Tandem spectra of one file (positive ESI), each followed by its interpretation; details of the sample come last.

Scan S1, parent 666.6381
- S (> 33 %): 264.268 [C18H34N+], 282.279 [C18H36NO+], 300.289 [C18H38NO2+], 648.628 [C42H82NO3+]
- M (8–33 %): 265.252 [C18H33O+], 311.294 [C20H39O2+], 318.300 [C18H40NO3+], 630.617 [C42H80NO2+]
- W (≤ 8 %): 349.345 [C24H45O+], 666.630
What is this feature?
Ion C42H84NO4+, likely [M+H]+ of C42H83NO4; structure open. Class: Sphingolipids. Eluted at 63.3 min.

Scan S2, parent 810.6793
- S (> 33 %): 264.268 [C18H34N+]
- M (8–33 %): 252.268 [C17H34N+], 282.279 [C18H36NO+], 292.300 [C20H38N+], 630.617 [C42H80NO2+]
- W (≤ 8 %): 184.073, 384.384, 618.617, 632.633 [C42H82NO2+], 648.628
Annotation?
HexCer 18:1;O2/24:1, C48H91NO8, [M+H]+; hexosylceramide by its class-specific fragments. Eluted at 63.3 min.

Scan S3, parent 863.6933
- S (> 33 %): 680.631
- M (8–33 %): 146.982 [C2H5NaO4P+], 804.623 [C46H88NNaO6P+]
- W (≤ 8 %): 640.639, 658.650, 863.693 [C49H97N2NaO6P+ precursor]
What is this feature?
Ion C49H97N2NaO6P+, likely [M+Na]+ of C49H97N2O6P; structure open. Class: Sphingolipids. Eluted at 63.7 min.

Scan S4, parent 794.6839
- S (> 33 %): 264.269 [C18H34N+]
- M (8–33 %): 252.269 [C17H34N+], 282.279 [C18H36NO+], 292.300 [C20H38N+]
- W (≤ 8 %): 368.389, 616.638
Best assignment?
Ion C48H92NO7+, likely [M+H-H2O]+ of C48H93NO8; structure open. Eluted at 63.9 min.

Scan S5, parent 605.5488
- S (> 33 %): 95.086 [C7H11+], 605.550 [C39H73O4+ precursor]
- M (8–33 %): 97.101 [C7H13+], 109.101 [C8H13+], 111.117 [C8H15+], 121.101 [C9H13+], 123.117 [C9H15+], 135.117 [C10H15+], 265.252 [C18H33O+]
- W (≤ 8 %): 149.132 [C11H17+]
Which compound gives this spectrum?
Ion C39H73O4+, likely [M+H-H2O]+ of C39H74O5; structure open. Eluted at 64.1 min.

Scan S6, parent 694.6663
- S (> 33 %): 310.310 [C20H40NO+], 328.321 [C20H42NO2+], 676.660 [C44H86NO3+]
- M (8–33 %): 282.279 [C18H36NO+], 292.300 [C20H38N+], 293.284 [C20H37O+], 300.290 [C18H38NO2+], 346.331 [C20H44NO3+], 658.649 [C44H84NO2+]
- W (≤ 8 %): 264.268 [C18H34N+]
What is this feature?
Ion C44H88NO4+, likely [M+H]+ of C44H87NO4; structure open. Class: Sphingolipids. Eluted at 64.9 min.

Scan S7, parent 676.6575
- S (> 33 %): 658.649 [C44H84NO2+]
- M (8–33 %): 264.268 [C18H34N+], 266.284 [C18H36N+], 282.279 [C18H36NO+], 284.295 [C18H38NO+], 300.290 [C18H38NO2+], 676.656 [C44H86NO3+ precursor]
- W (≤ 8 %): 95.086 [C7H11+], 109.101 [C8H13+], 640.638 [C44H82NO+]
Which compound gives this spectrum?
Ion C44H86NO3+, likely [M+H]+ of C44H85NO3; structure open. Eluted at 65.2 min.

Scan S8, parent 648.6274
- S (> 33 %): 264.268 [C18H34N+]
- M (8–33 %): 252.268 [C17H34N+], 282.279 [C18H36NO+]
- W (≤ 8 %): 630.616 [C42H80NO2+]
What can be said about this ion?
Cer 18:1;O2/24:1, C42H81NO3, [M+H]+; ceramide by its class-specific fragments. Eluted at 65.2 min.

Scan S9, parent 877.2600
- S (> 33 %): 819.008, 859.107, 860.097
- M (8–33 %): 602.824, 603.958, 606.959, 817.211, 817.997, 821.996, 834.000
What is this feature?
Unknown. Eluted at 65.5 min.

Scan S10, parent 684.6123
- S (> 33 %): 439.378 [C27H51O4+], 467.409 [C29H55O4+]
- M (8–33 %): 95.086 [C7H11+], 109.101 [C8H13+], 183.174 [C12H23O+], 262.253 [C18H32N+], 264.268 [C18H34N+]
- W (≤ 8 %): 211.206 [C14H27O+], 236.237 [C16H30N+], 495.441 [C31H59O4+]
Which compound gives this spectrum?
Lipid: TG 38:0 (C41H78O6, [M+NH4]+). Eluted at 66.3 min.

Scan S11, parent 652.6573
- S (> 33 %): 284.295 [C18H38NO+], 634.649 [C42H84NO2+]
- M (8–33 %): 266.284 [C18H36N+], 368.389 [C24H50NO+]
- W (≤ 8 %): 95.086, 294.315, 302.305 [C18H40NO2+], 312.326 [C20H42NO+], 340.357, 616.638 [C42H82NO+]
What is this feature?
Ion C42H86NO3+, likely [M+H]+ of C42H85NO3; structure open. Eluted at 66.4 min.

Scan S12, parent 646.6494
- S (> 33 %): 264.268 [C18H34N+], 292.300 [C20H38N+]
- M (8–33 %): 252.268 [C17H34N+], 278.284 [C19H36N+], 280.300 [C19H38N+], 282.279 [C18H36NO+], 310.310 [C20H40NO+]
- W (≤ 8 %): 95.086, 382.404, 628.641
What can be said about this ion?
Fragments are those of a ceramide. Mass fits Cer 43:1;O2, C43H85NO3, as [M+H-H2O]+. Eluted at 66.7 min.

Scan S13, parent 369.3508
- S (> 33 %): 369.352 [C27H45+ precursor]
- M (8–33 %): 109.101 [C8H13+], 135.117 [C10H15+], 147.117 [C11H15+], 161.132 [C12H17+]
- W (≤ 8 %): 95.086 [C7H11+], 149.132 [C11H17+], 175.148 [C13H19+], 243.210 [C18H27+], 259.242 [C19H31+]
What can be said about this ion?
Composition C27H45+; not identified further. Eluted at 66.9 min.

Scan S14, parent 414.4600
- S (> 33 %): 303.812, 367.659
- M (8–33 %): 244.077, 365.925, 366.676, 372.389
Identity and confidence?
Unknown. Eluted at 67.2 min.

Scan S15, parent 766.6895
- S (> 33 %): 95.085 [C7H11+], 109.101 [C8H13+], 123.117 [C9H15+], 521.456 [C33H61O4+]
- M (8–33 %): 97.101 [C7H13+], 121.101 [C9H13+], 211.205 [C14H27O+], 467.409 [C29H55O4+], 495.441 [C31H59O4+], 549.487 [C35H65O4+]
Best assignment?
Lipid: TG 44:1 (C47H88O6, [M+NH4]+). Sum composition; the individual chains are not resolved. Eluted at 68.8 min.

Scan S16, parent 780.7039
- S (> 33 %): 95.085 [C7H11+], 481.424 [C30H57O4+], 495.440 [C31H59O4+], 507.440 [C32H59O4+], 509.455 [C32H61O4+], 521.456 [C33H61O4+], 535.471 [C34H63O4+], 549.486 [C35H65O4+], 563.502 [C36H67O4+]
- M (8–33 %): 109.101 [C8H13+]
What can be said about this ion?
triacylglycerol; TG 45:1; C48H90O6; [M+NH4]+. Sum composition; the individual chains are not resolved. Eluted at 69.4 min.

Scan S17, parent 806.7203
- S (> 33 %): 507.440 [C32H59O4+], 521.456 [C33H61O4+], 535.471 [C34H63O4+], 561.488 [C36H65O4+]
- M (8–33 %): 95.086 [C7H11+], 109.101 [C8H13+], 135.117 [C10H15+], 184.073, 547.472 [C35H63O4+], 575.503 [C37H67O4+]
What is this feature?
Lipid: TG 47:2 (C50H92O6, [M+NH4]+). Eluted at 69.4 min.

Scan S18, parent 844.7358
- S (> 33 %): 545.455 [C35H61O4+], 573.486 [C37H65O4+], 575.502 [C37H67O4+]
- M (8–33 %): 95.085 [C7H11+], 109.101 [C8H13+], 121.101 [C9H13+], 135.117 [C10H15+], 237.221 [C16H29O+], 265.252 [C18H33O+], 547.472 [C35H63O4+]
What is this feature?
[M+NH4]+ of TG 50:4, C53H94O6 (rule-based lipid annotation). Eluted at 69.6 min.

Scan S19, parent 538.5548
- S (> 33 %): 492.550 [C34H70N+]
- M (8–33 %): 254.284 [C17H36N+], 268.300 [C18H38N+], 282.315 [C19H40N+], 296.331 [C20H42N+]
Which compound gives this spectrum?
Ion C35H72NO2+, likely [M+H]+ of C35H71NO2; structure open. Eluted at 69.8 min.
Candidates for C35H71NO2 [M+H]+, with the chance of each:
  CCCCCCCCCCCCCCCCCC(NCCCCCCCCCCCCCCCC)C(=O)O (in silico) 5%
  CCCCCCCCCCCCCCCCCCNC(CCCCCCCCCCCCCCC)C(=O)O (in silico) 4%
  CCCCCCCCCCCCCCCCCCC(NCCCCCCCCCCCCCCC)C(=O)O (in silico) 3%
  not listed 88%

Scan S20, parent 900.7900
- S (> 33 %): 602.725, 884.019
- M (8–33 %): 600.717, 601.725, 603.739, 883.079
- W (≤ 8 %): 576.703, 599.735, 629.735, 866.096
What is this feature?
No annotation. Eluted at 70.3 min.

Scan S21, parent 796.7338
- S (> 33 %): 523.471 [C33H63O4+], 551.503 [C35H67O4+]
- M (8–33 %): 95.085 [C7H11+], 109.101 [C8H13+], 239.237 [C16H31O+]
- W (≤ 8 %): 97.101, 111.117, 123.117 [C9H15+], 137.132 [C10H17+], 211.205 [C14H27O+]
What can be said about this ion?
Level 3: TG 46:0 | C49H94O6 | [M+NH4]+. Sum composition; the individual chains are not resolved. Eluted at 70.6 min.

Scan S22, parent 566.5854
- S (> 33 %): 520.581 [C36H74N+]
- M (8–33 %): 282.315 [C19H40N+], 296.331 [C20H42N+]
- W (≤ 8 %): 254.284, 268.299
What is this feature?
Ion C37H76NO2+, likely [M+H]+ of C37H75NO2; structure open. Eluted at 70.8 min.
Candidates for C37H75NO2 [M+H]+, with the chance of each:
  CCCCCCCCCCCCCCCCCCNC(CCCCCCCCCCCCCCCCC)C(=O)O (in silico) 9%
  CCCCCCCCCCCCCCCCCCC(NCCCCCCCCCCCCCCCCC)C(=O)O (in silico) 6%
  CCCCCCCCCCCCCCCCCCCC(NCCCCCCCCCCCCCCCC)C(=O)O (in silico) 3%
  not listed 82%

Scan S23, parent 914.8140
- S (> 33 %): 95.085 [C7H11+], 97.101 [C7H13+], 109.101 [C8H13+], 121.101 [C9H13+], 135.117 [C10H15+], 615.533 [C40H71O4+]
- M (8–33 %): 93.070 [C7H9+], 107.085 [C8H11+], 123.117 [C9H15+], 265.252 [C18H33O+]
What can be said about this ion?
[M+NH4]+ of TG 55:4, C58H104O6 (rule-based lipid annotation). Eluted at 71.3 min.

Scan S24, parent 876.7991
- S (> 33 %): 575.503 [C37H67O4+], 577.519 [C37H69O4+], 603.534 [C39H71O4+]
- M (8–33 %): 95.086 [C7H11+], 109.101 [C8H13+], 121.101 [C9H13+], 135.117 [C10H15+], 265.252 [C18H33O+], 579.534 [C37H71O4+], 605.549 [C39H73O4+]
Identity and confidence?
Lipid: TG 52:2 (C55H102O6, [M+NH4]+). Only the total of carbons and double bonds is known. Eluted at 71.7 min.

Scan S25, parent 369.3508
- S (> 33 %): 369.351 [C27H45+ precursor]
- M (8–33 %): 95.086 [C7H11+], 109.101 [C8H13+], 135.117 [C10H15+], 147.117 [C11H15+], 149.132 [C11H17+], 161.132 [C12H17+], 175.148 [C13H19+]
- W (≤ 8 %): 215.179 [C16H23+], 259.242 [C19H31+]
Annotation?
Composition C27H45+; not identified further. Eluted at 71.8 min.

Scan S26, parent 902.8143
- S (> 33 %): 95.085 [C7H11+], 109.101 [C8H13+], 577.518 [C37H69O4+], 579.533 [C37H71O4+], 601.518 [C39H69O4+], 603.534 [C39H71O4+], 605.548 [C39H73O4+], 629.549 [C41H73O4+]
- M (8–33 %): 97.101 [C7H13+], 121.101 [C9H13+]
Identity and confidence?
[M+NH4]+ of TG 54:3, C57H104O6 (rule-based lipid annotation). Sum composition; the individual chains are not resolved. Eluted at 71.8 min.

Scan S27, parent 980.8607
- S (> 33 %): 93.070 [C7H9+], 95.086 [C7H11+], 109.101 [C8H13+], 121.101 [C9H13+], 123.117 [C9H15+], 135.117 [C10H15+], 629.550 [C41H73O4+], 655.566 [C43H75O4+], 681.581 [C45H77O4+]
- M (8–33 %): 107.086 [C8H11+]
What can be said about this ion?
Lipid: TG 60:6 (C63H110O6, [M+NH4]+). Eluted at 71.9 min.

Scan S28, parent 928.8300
- S (> 33 %): 605.549 [C39H73O4+]
- M (8–33 %): 95.085 [C7H11+], 121.101 [C9H13+], 135.117 [C10H15+], 205.195 [C15H25+], 271.242 [C20H31+], 339.289 [C21H39O3+], 341.304 [C21H41O3+], 627.534 [C41H71O4+], 629.549 [C41H73O4+]
Which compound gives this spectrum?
[M+NH4]+ of TG 56:4, C59H106O6 (rule-based lipid annotation). Eluted at 72.0 min.

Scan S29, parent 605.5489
- S (> 33 %): 95.086 [C7H11+], 605.549 [C39H73O4+ precursor]
- M (8–33 %): 97.101 [C7H13+], 109.101 [C8H13+], 111.117 [C8H15+], 121.101 [C9H13+], 123.117 [C9H15+], 135.117 [C10H15+], 265.252 [C18H33O+]
- W (≤ 8 %): 149.132 [C11H17+]
What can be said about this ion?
Composition C39H73O4+; not identified further. Class: Glycerolipids. Eluted at 72.1 min.

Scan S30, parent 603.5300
- S (> 33 %): 603.534 [C39H71O4+ precursor]
- M (8–33 %): 95.086 [C7H11+], 97.101 [C7H13+], 109.101 [C8H13+], 121.101 [C9H13+], 135.117 [C10H15+], 265.252 [C18H33O+]
- W (≤ 8 %): 123.117 [C9H15+], 149.132 [C11H17+], 247.242 [C18H31+]
Which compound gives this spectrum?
Composition C39H71O4+; not identified further. Class: Glycerolipids. Eluted at 72.2 min.

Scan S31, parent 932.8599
- S (> 33 %): 577.518 [C37H69O4+], 605.549 [C39H73O4+], 631.565 [C41H75O4+], 633.581 [C41H77O4+], 659.597 [C43H79O4+]
- M (8–33 %): 95.085 [C7H11+], 97.101 [C7H13+], 109.101 [C8H13+], 265.252 [C18H33O+], 549.486 [C35H65O4+]
Which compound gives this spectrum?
triacylglycerol; TG 56:2; C59H110O6; [M+NH4]+. Eluted at 72.7 min.

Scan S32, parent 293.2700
- S (> 33 %): 98.096 [C6H12N+], 124.112 [C8H14N+], 138.128 [C9H16N+], 153.138 [C9H17N2+], 164.143 [C11H18N+], 178.159 [C12H20N+], 221.201 [C14H25N2+], 236.212 [C14H26N3+], 250.227 [C15H28N3+]
- M (8–33 %): 276.244 [C17H30N3+]
Which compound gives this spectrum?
Ion C17H33N4+, likely [M+H]+ of C17H32N4; structure open. Eluted at 81.1 min.

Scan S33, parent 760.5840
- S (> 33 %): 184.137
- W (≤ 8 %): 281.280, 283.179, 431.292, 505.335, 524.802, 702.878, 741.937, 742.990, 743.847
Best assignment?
Composition C42H83NO8P+; not identified further. Eluted at 86.2 min.

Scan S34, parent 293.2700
- S (> 33 %): 98.096 [C6H12N+], 124.112 [C8H14N+], 138.128 [C9H16N+], 153.138 [C9H17N2+], 164.143 [C11H18N+], 178.159 [C12H20N+], 221.201 [C14H25N2+], 236.212 [C14H26N3+], 250.228 [C15H28N3+]
- M (8–33 %): 140.143 [C9H18N+]
Identity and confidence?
Ion C17H33N4+, likely [M+H]+ of C17H32N4; structure open. Eluted at 86.5 min.

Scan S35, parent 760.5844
- S (> 33 %): 184.074
- M (8–33 %): 742.658
- W (≤ 8 %): 281.186 [C13H30O4P+], 431.180, 503.378, 505.283, 524.823, 701.094, 702.725, 743.713
Identity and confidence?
Lipid: PC 34:1 (C42H82NO8P, [M+H]+). Only the total of carbons and double bonds is known. Eluted at 88.3 min.

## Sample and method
Species: Homo sapiens
Mass spectrometer: LTQ Orbitrap Velos
Material: primary human airway epithelial cells
Method: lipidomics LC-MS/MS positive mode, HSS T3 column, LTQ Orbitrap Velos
Treatment: icMERS-CoV infection
Time: 0 h
Title: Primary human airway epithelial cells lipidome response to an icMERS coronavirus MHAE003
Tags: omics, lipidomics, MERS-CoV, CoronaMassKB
